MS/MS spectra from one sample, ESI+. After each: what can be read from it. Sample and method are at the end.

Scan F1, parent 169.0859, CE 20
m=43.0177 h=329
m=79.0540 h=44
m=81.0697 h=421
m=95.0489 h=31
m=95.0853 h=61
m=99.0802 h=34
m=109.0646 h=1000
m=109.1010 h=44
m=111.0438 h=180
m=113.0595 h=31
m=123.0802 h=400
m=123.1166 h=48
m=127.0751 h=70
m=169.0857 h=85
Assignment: The ion is C9H13O3+. Estimated probability 1.00. Elutes at 15.1 min.
Assigned peaks: 169.0857: C9H13O3+ (precursor) | 127.0751: C7H11O2+ (loss of C2H2O) | 123.0802: C8H11O+ (loss of CH2O2) | 111.0438: C6H7O2+ (loss of C3H6O) | 109.0646: C7H9O+ (loss of C2H4O2) | 95.0853: C7H11+ (loss of C2H2O3) | 81.0697: C6H9+ (loss of C3H4O3) | 79.0540: C6H7+ (loss of C3H6O3) | 43.0177: C2H3O+

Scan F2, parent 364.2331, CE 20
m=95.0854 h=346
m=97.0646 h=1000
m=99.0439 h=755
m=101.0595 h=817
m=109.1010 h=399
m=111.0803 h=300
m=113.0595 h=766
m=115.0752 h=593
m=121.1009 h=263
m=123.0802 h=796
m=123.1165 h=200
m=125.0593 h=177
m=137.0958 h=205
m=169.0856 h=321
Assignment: The ion is C17H34NO7+. Estimated probability 0.99. Elutes at 15.1 min.
Assigned peaks: 169.0856: C9H13O3+ | 137.0958: C9H13O+ | 125.0593: C7H9O2+ | 123.1165: C9H15+ | 123.0802: C8H11O+ | 121.1009: C9H13+ | 115.0752: C6H11O2+ | 113.0595: C6H9O2+ | 111.0803: C7H11O+ | 109.1010: C8H13+ | 101.0595: C5H9O2+ | 99.0439: C5H7O2+ | 97.0646: C6H9O+ | 95.0854: C7H11+

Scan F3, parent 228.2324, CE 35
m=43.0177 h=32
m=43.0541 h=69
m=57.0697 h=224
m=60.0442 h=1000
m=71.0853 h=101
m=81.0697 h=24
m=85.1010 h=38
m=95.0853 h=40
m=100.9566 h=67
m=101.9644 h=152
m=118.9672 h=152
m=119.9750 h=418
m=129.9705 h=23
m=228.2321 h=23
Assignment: Ion C14H30NO+, likely [M+H]+ of C14H29NO; structure open. Estimated probability 0.98. Elutes at 15.1 min.
Assigned peaks: 228.2321: C14H30NO+ (precursor) | 95.0853: C7H11+ | 71.0853: C5H11+ | 60.0442: C2H6NO+ | 57.0697: C4H9+ | 43.0541: C3H7+
Chance of each structure for C14H29NO [M+H]+: N-dodecylacetamide, CCCCCCCCCCCCNC(C)=O (0.41) | something else (0.59)

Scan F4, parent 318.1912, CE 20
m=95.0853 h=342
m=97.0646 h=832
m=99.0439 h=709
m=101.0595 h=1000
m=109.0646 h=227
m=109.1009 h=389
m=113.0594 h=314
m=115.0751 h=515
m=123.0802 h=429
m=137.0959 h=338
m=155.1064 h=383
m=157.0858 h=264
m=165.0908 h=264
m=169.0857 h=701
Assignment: The ion is C15H28NO6+. Estimated probability 0.94. Elutes at 15.1 min.
Assigned peaks: 169.0857: C9H13O3+ | 165.0908: C10H13O2+ | 157.0858: C8H13O3+ | 155.1064: C9H15O2+ | 137.0959: C9H13O+ | 123.0802: C8H11O+ | 115.0751: C6H11O2+ | 113.0594: C6H9O2+ | 109.1009: C8H13+ | 109.0646: C7H9O+ | 101.0595: C5H9O2+ | 99.0439: C5H7O2+ | 97.0646: C6H9O+ | 95.0853: C7H11+

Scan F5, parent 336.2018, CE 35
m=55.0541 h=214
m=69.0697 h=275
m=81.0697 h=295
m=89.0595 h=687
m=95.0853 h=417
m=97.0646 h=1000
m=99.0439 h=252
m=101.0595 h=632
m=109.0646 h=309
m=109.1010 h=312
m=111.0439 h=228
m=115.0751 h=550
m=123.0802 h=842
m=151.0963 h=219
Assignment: Ion C15H30NO7+, likely [M+NH4]+ of C15H26O7; structure open. Estimated probability 0.77. Elutes at 15.1 min.
Assigned peaks: 151.0963: C6H15O4+ | 123.0802: C8H11O+ | 115.0751: C6H11O2+ | 111.0439: C6H7O2+ | 109.1010: C8H13+ | 109.0646: C7H9O+ | 101.0595: C5H9O2+ | 99.0439: C5H7O2+ | 97.0646: C6H9O+ | 95.0853: C7H11+ | 89.0595: C4H9O2+ | 81.0697: C6H9+ | 69.0697: C5H9+ | 55.0541: C4H7+

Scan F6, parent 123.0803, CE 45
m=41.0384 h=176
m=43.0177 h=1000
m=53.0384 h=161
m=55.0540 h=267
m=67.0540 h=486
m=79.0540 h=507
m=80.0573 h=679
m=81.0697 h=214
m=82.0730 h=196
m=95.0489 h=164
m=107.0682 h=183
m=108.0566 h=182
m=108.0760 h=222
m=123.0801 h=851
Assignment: The ion is C8H11O+. Estimated probability 1.00. Elutes at 15.1 min.
Assigned peaks: 123.0801: C8H11O+ (precursor) | 108.0566: C7H8O+• | 95.0489: C6H7O+ (loss of C2H4) | 81.0697: C6H9+ (loss of C2H2O) | 79.0540: C6H7+ (loss of C2H4O) | 67.0540: C5H7+ (loss of C3H4O) | 55.0540: C4H7+ (loss of C4H4O) | 53.0384: C4H5+ (loss of C4H6O) | 43.0177: C2H3O+ (loss of C6H8) | 41.0384: C3H5+ (loss of C5H6O)

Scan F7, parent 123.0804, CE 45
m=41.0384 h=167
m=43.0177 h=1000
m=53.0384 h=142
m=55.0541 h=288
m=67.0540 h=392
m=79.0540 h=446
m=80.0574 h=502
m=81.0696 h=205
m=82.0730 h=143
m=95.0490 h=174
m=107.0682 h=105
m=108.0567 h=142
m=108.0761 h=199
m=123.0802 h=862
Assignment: The ion is C8H11O+. Estimated probability 1.00. Elutes at 15.0 min.
Assigned peaks: 123.0802: C8H11O+ (precursor) | 108.0567: C7H8O+• | 95.0490: C6H7O+ (loss of C2H4) | 81.0696: C6H9+ (loss of C2H2O) | 79.0540: C6H7+ (loss of C2H4O) | 67.0540: C5H7+ (loss of C3H4O) | 55.0541: C4H7+ (loss of C4H4O) | 53.0384: C4H5+ (loss of C4H6O) | 43.0177: C2H3O+ (loss of C6H8) | 41.0384: C3H5+ (loss of C5H6O)

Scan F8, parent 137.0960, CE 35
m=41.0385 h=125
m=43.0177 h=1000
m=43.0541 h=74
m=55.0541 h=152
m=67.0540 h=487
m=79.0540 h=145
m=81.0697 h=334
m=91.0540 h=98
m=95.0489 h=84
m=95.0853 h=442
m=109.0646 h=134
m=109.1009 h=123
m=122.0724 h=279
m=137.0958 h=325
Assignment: The ion is C9H13O+. Estimated probability 1.00. Elutes at 15.1 min.
Assigned peaks: 137.0958: C9H13O+ (precursor) | 122.0724: C8H10O+• | 109.1009: C8H13+ (loss of CO) | 109.0646: C7H9O+ (loss of C2H4) | 95.0853: C7H11+ (loss of C2H2O) | 95.0489: C6H7O+ (loss of C3H6) | 91.0540: C7H7+ (loss of C2H6O) | 81.0697: C6H9+ (loss of C3H4O) | 79.0540: C6H7+ (loss of C3H6O) | 67.0540: C5H7+ (loss of C4H6O) | 55.0541: C4H7+ (loss of C5H6O) | 43.0541: C3H7+ (loss of C6H6O) | 43.0177: C2H3O+ (loss of C7H10) | 41.0385: C3H5+ (loss of C6H8O)

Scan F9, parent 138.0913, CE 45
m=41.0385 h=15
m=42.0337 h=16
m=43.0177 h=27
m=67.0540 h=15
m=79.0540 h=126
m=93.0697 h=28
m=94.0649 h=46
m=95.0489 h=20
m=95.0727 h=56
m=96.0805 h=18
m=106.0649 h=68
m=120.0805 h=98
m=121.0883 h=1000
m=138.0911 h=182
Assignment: The ion is C8H12NO+. Estimated probability 1.00. Elutes at 15.1 min.
Assigned peaks: 138.0911: C8H12NO+ (precursor) | 121.0883: C8H11N+• | 120.0805: C8H10N+ (loss of H2O) | 106.0649: C7H8N+ (loss of CH4O) | 94.0649: C6H8N+ (loss of C2H4O) | 79.0540: C6H7+ (loss of C2H5NO)
Chance of each structure: 2,4,6-Trimethylpyridine 1-oxide, Cc1cc(C)[n+]([O-])c(C)c1 as [M+H]+ (0.17) | 1-hydroxy-2,3,6-trimethylpyridin-1-ium, Cc1ccc(C)[n+](O)c1C as [M]+ (0.06) | something else (0.77)

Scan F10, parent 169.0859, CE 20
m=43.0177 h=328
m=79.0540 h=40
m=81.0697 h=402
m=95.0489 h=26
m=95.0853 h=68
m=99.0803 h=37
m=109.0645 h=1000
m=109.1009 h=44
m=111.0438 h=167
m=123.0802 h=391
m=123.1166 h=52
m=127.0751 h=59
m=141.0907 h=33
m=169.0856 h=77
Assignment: The ion is C9H13O3+. Estimated probability 1.00. Elutes at 15.1 min.
Assigned peaks: 169.0856: C9H13O3+ (precursor) | 127.0751: C7H11O2+ (loss of C2H2O) | 123.0802: C8H11O+ (loss of CH2O2) | 111.0438: C6H7O2+ (loss of C3H6O) | 109.0645: C7H9O+ (loss of C2H4O2) | 95.0853: C7H11+ (loss of C2H2O3) | 81.0697: C6H9+ (loss of C3H4O3) | 43.0177: C2H3O+

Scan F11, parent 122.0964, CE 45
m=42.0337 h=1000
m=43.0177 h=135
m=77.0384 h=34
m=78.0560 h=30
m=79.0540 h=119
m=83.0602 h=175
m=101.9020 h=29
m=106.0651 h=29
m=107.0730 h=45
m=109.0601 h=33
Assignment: Ion C8H12N+, likely [M+H]+ of C8H11N; structure open. Estimated probability 0.91. Elutes at 15.1 min.
Assigned peaks: 79.0540: C6H7+ (loss of C2H5N) | 42.0337: C2H4N+ (loss of C6H8)
Chance of each structure for C8H11N [M+H]+: 2,4,6-Trimethylpyridine, Cc1cc(C)nc(C)c1 (0.11) | something else (0.89)

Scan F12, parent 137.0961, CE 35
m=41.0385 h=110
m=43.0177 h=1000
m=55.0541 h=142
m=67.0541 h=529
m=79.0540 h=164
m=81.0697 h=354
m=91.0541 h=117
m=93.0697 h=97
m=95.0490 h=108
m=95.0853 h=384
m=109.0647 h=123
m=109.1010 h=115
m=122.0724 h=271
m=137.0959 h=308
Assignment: The ion is C9H13O+. Estimated probability 1.00. Elutes at 15.0 min.
Assigned peaks: 137.0959: C9H13O+ (precursor) | 122.0724: C8H10O+• | 109.1010: C8H13+ (loss of CO) | 109.0647: C7H9O+ (loss of C2H4) | 95.0853: C7H11+ (loss of C2H2O) | 95.0490: C6H7O+ (loss of C3H6) | 93.0697: C7H9+ (loss of C2H4O) | 91.0541: C7H7+ (loss of C2H6O) | 81.0697: C6H9+ (loss of C3H4O) | 79.0540: C6H7+ (loss of C3H6O) | 67.0541: C5H7+ (loss of C4H6O) | 55.0541: C4H7+ (loss of C5H6O) | 43.0177: C2H3O+ (loss of C7H10) | 41.0385: C3H5+ (loss of C6H8O)

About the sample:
Species: Homo sapiens
MS platform: Thermo Orbitrap Fusion Lumos Tribrid
This injection: method: reversed-phase positive mode; material: CAR-T cells; treatment: rapamycin (mTOR inhibitor); health: leukemia, short-term responder to CD19 CAR T therapy; outcome: Short term responders
Study: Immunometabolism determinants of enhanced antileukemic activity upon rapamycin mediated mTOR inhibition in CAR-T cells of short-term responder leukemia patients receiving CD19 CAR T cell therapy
